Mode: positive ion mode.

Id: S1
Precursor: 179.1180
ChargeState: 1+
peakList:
- [120.081, 8.3, "C8H10N+ (loss of C2H5NO)"]
- [137.107, 100.0, "C8H13N2+ (loss of C2H2O)"]
- [161.107, 73.2, "C10H13N2+ (loss of H2O)"]
- [179.118, 10.1, "C10H15N2O+ (precursor)"]
Call: The ion is C10H15N2O+. Estimated probability 1.00. Retention 2.3 min.

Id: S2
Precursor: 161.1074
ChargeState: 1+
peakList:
- [78.950, 8.6]
- [88.022, 1.7]
- [91.055, 4.8, "C7H7+ (loss of C3H6N2)"]
- [93.070, 20.8, "C7H9+ (loss of C3H4N2)"]
- [96.961, 2.2]
- [103.054, 1.5]
- [114.971, 10.8]
- [119.086, 3.0, "C9H11+ (loss of CH2N2)"]
- [120.081, 60.7, "C8H10N+ (loss of C2H3N)"]
- [133.065, 13.1]
- [133.102, 2.3]
- [137.987, 24.6]
- [146.084, 5.9]
- [161.108, 100.0, "C10H13N2+ (precursor)"]
Call: The ion is C10H13N2+. Estimated probability 0.99. Retention 2.3 min.

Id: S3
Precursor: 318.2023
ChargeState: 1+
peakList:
- [72.081, 79.9, "C4H10N+"]
- [84.927, 5.3]
- [86.097, 100.0, "C5H12N+"]
- [129.103, 8.8, "C6H13N2O+"]
- [136.854, 6.2]
- [173.214, 7.2]
- [185.164, 40.6, "C10H21N2O+"]
- [201.125, 6.2, "C9H17N2O3+"]
- [213.160, 7.6, "C11H21N2O2+"]
- [219.134, 8.9, "C9H19N2O4+ (loss of C5H9NO)"]
- [224.195, 7.7]
Call: C14H28N3O5+; most likely C14H27N3O5 as [M+H]+. No structure assigned. Likely class: Polypeptides. Estimated probability 0.97. Retention 1.3 min.
Candidates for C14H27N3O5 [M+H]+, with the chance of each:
Val-Ile-Ser, CCC(C)C(NC(=O)C(N)C(C)C)C(=O)NC(CO)C(=O)O: 13%
Val-Leu-Ser, CC(C)CC(NC(=O)C(N)C(C)C)C(=O)NC(CO)C(=O)O: 6%
Ile-Val-Ser, CCC(C)C(N)C(=O)NC(C(=O)NC(CO)C(=O)O)C(C)C: 6%
Leu-Val-Ser, CC(C)CC(N)C(=O)NC(C(=O)NC(CO)C(=O)O)C(C)C: 3%
other: 72%

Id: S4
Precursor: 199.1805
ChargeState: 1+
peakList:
- [55.055, 3.0]
- [69.070, 4.2, "C5H9+"]
- [72.045, 7.0, "C3H6NO+"]
- [74.097, 100.0, "C4H12N+"]
- [83.086, 4.6, "C6H11+"]
- [86.097, 4.9, "C5H12N+"]
- [100.076, 30.6, "C5H10NO+ (loss of C6H13N)"]
- [116.966, 2.0]
- [156.998, 2.4]
- [193.948, 5.2]
- [194.943, 15.3]
- [199.180, 28.5, "C11H23N2O+ (precursor)"]
Call: C11H23N2O+; most likely C11H22N2O as [M+H]+. No structure assigned. Likely class: Organic carbonic acids and derivatives. Estimated probability 0.94. Retention 1.8 min.
Candidates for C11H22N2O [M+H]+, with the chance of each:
3-cyclohexyl-1,1-diethylurea, CCN(CC)C(=O)NC1CCCCC1: 20%
other: 80%

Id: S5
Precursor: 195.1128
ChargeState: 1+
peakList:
- [179.082, 38.0, "C9H11N2O2+ (loss of CH4)"]
- [180.089, 100.0, "C9H12N2O2+•"]
- [195.113, 45.5, "C10H15N2O2+ (precursor)"]
Call: The ion is C10H15N2O2+. Estimated probability 0.98. Retention 1.3 min.
Candidates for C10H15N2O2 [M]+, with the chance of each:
(2-amino-4-carboxyphenyl)-trimethylazanium, C[N+](C)(C)c1ccc(C(=O)O)cc1N: 11%
other: 89%

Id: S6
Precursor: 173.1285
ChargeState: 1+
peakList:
- [72.045, 6.9, "C3H6NO+"]
- [72.081, 20.9, "C4H10N+"]
- [113.108, 3.6, "C6H13N2+ (loss of C2H4O2)"]
- [114.092, 100.0, "C6H12NO+ (loss of C2H5NO)"]
- [131.118, 46.8, "C6H15N2O+ (loss of C2H2O)"]
- [173.129, 6.0, "C8H17N2O2+ (precursor)"]
Call: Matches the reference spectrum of N-(4-acetamidobutyl)acetamide. Formula C8H16N2O2, ion [M+H]+, structure CC(=O)NCCCCNC(C)=O. Retention 1.4 min.

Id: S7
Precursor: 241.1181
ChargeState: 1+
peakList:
- [135.068, 11.2, "C8H9NO+•"]
- [150.079, 7.1]
- [152.094, 12.9, "C8H12N2O+•"]
- [163.087, 42.4, "C9H11N2O+ (loss of C2H6O3)"]
- [164.094, 52.7, "C9H12N2O+•"]
- [165.102, 35.3, "C9H13N2O+ (loss of C2H4O3)"]
- [167.081, 65.1, "C8H11N2O2+ (loss of C3H6O2)"]
- [180.089, 56.0, "C9H12N2O2+•"]
- [182.105, 45.4, "C9H14N2O2+•"]
- [195.113, 100.0, "C10H15N2O2+ (loss of CH2O2)"]
- [211.107, 22.2, "C10H15N2O3+ (loss of CH2O)"]
- [223.108, 94.1, "C11H15N2O3+ (loss of H2O)"]
- [226.095, 7.1]
- [241.118, 50.1, "C11H17N2O4+ (precursor)"]
Call: C11H17N2O4+; most likely C11H16N2O4 as [M+H]+. No structure assigned. Estimated probability 0.99. Retention 1.3 min.

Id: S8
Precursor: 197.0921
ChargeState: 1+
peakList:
- [137.048, 7.1]
- [137.071, 8.6, "C7H9N2O+ (loss of C2H4O2)"]
- [138.055, 10.8, "C7H8NO2+ (loss of C2H5NO)"]
- [139.051, 7.9, "C6H7N2O2+ (loss of C3H6O)"]
- [152.071, 33.1, "C8H10NO2+ (loss of CH3NO)"]
- [153.066, 12.1, "C7H9N2O2+ (loss of C2H4O)"]
- [154.074, 34.2, "C7H10N2O2+•"]
- [164.058, 17.8, "C8H8N2O2+•"]
- [167.045, 17.0, "C7H7N2O3+ (loss of C2H6)"]
- [169.097, 9.8, "C8H13N2O2+ (loss of CO)"]
- [179.081, 15.8, "C9H11N2O2+ (loss of H2O)"]
- [182.068, 100.0, "C8H10N2O3+•"]
- [182.105, 27.7]
- [197.092, 75.5, "C9H13N2O3+ (precursor)"]
Call: The ion is C9H13N2O3+. Estimated probability 0.97. Retention 1.2 min.
Candidates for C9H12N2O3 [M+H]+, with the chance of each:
N-(4-amino-2,5-dimethoxyphenyl)formamide, COc1cc(NC=O)c(OC)cc1N: 24%
2,4-diamino-3,6-dimethoxybenzaldehyde, COc1cc(N)c(OC)c(N)c1C=O: 4%
other: 72%

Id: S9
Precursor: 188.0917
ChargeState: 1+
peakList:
- [86.061, 3.0, "C4H8NO+"]
- [88.076, 4.1, "C4H10NO+"]
- [92.050, 4.0, "C6H6N+ (loss of C2H8O4)"]
- [110.060, 18.8, "C6H8NO+ (loss of C2H6O3)"]
- [111.068, 4.7]
- [114.055, 6.0, "C5H8NO2+ (loss of C3H6O2)"]
- [124.076, 5.8, "C7H10NO+ (loss of CH2O2 + H2O)"]
- [140.071, 22.2, "C7H10NO2+ (loss of CH4O2)"]
- [142.086, 13.9, "C7H12NO2+ (loss of CH2O2)"]
- [152.071, 32.1, "C8H10NO2+ (loss of 2 H2O)"]
- [167.055, 7.3]
- [170.081, 7.2, "C8H12NO3+ (loss of H2O)"]
- [173.068, 3.1]
- [188.092, 100.0, "C8H14NO4+ (precursor)"]
Call: C8H14NO4+; most likely C8H13NO4 as [M+H]+. No structure assigned. Estimated probability 0.83. Retention 1.2 min.
Candidates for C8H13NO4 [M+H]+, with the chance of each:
COC1=C(N)CC(O)(CO)CC1=O: 48%
other: 52%

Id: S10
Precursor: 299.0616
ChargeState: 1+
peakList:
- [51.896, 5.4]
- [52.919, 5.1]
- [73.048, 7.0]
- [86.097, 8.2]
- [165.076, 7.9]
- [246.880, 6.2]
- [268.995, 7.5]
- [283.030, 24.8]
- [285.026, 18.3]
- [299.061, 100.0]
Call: No annotation. Retention 1.4 min.

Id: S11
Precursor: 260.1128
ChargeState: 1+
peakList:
- [86.097, 7.3, "C5H12N+"]
- [90.055, 10.7, "C3H8NO2+"]
- [155.094, 10.2]
- [158.081, 8.9, "C7H12NO3+"]
- [160.097, 12.9, "C7H14NO3+"]
- [166.087, 10.6, "C9H12NO2+ (loss of C2H6O4)"]
- [168.066, 7.8, "C8H10NO3+ (loss of C3H8O3)"]
- [183.089, 18.3, "C9H13NO3+•"]
- [186.076, 22.6, "C8H12NO4+ (loss of C3H6O2)"]
- [196.097, 7.4, "C10H14NO3+ (loss of CH2O2 + H2O)"]
- [200.091, 8.9, "C9H14NO4+ (loss of C2H4O2)"]
- [201.100, 16.5]
- [214.107, 69.9, "C10H16NO4+ (loss of CH2O2)"]
- [260.112, 100.0, "C11H18NO6+ (precursor)"]
Call: C11H18NO6+; most likely C11H17NO6 as [M+H]+. No structure assigned. Estimated probability 0.92. Retention 1.2 min.
Candidates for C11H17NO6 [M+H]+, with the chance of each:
COC1=C(NC(C)C(=O)O)CC(O)(CO)CC1=O: 25%
COC1=C(N(C)CC(=O)O)CC(O)(CO)CC1=O (in silico): 6%
other: 69%

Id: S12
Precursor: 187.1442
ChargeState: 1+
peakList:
- [55.935, 22.0]
- [72.045, 18.7, "C3H6NO+"]
- [72.082, 22.5, "C4H10N+"]
- [72.938, 61.8]
- [86.097, 48.8, "C5H12N+"]
- [90.948, 55.6]
- [113.964, 47.5]
- [114.092, 62.1, "C6H12NO+ (loss of C3H7NO)"]
- [128.107, 100.0, "C7H14NO+ (loss of C2H5NO)"]
- [131.118, 40.1, "C6H15N2O+ (loss of C3H4O)"]
- [131.974, 31.2]
- [145.133, 73.3, "C7H17N2O+ (loss of C2H2O)"]
- [181.988, 15.5]
- [187.145, 24.0, "C9H19N2O2+ (precursor)"]
Call: C9H19N2O2+; most likely C9H18N2O2 as [M+H]+. No structure assigned. Likely class: Carboxylic acids and derivatives. Estimated probability 0.95. Retention 1.9 min.
Candidates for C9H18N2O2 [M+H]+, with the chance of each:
N-(4-acetamidobutyl)propanamide, CCC(=O)NCCCCNC(C)=O (in silico): 7%
N-(5-acetamidopentyl)acetamide, CC(=O)NCCCCCNC(C)=O: 7%
other: 86%

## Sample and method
Source: Calothrix sp. PCC 6303
MS platform: Q Exactive HF
Preparation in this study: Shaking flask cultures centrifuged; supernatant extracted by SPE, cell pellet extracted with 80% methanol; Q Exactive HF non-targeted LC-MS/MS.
Setting: shaking flask culture
Extract: solid phase extraction
Material: culture supernatant
Study: Non-targeted metabolomics with extracts of 20 cyanobacterial strains - contribution to microbeMASST
Tags: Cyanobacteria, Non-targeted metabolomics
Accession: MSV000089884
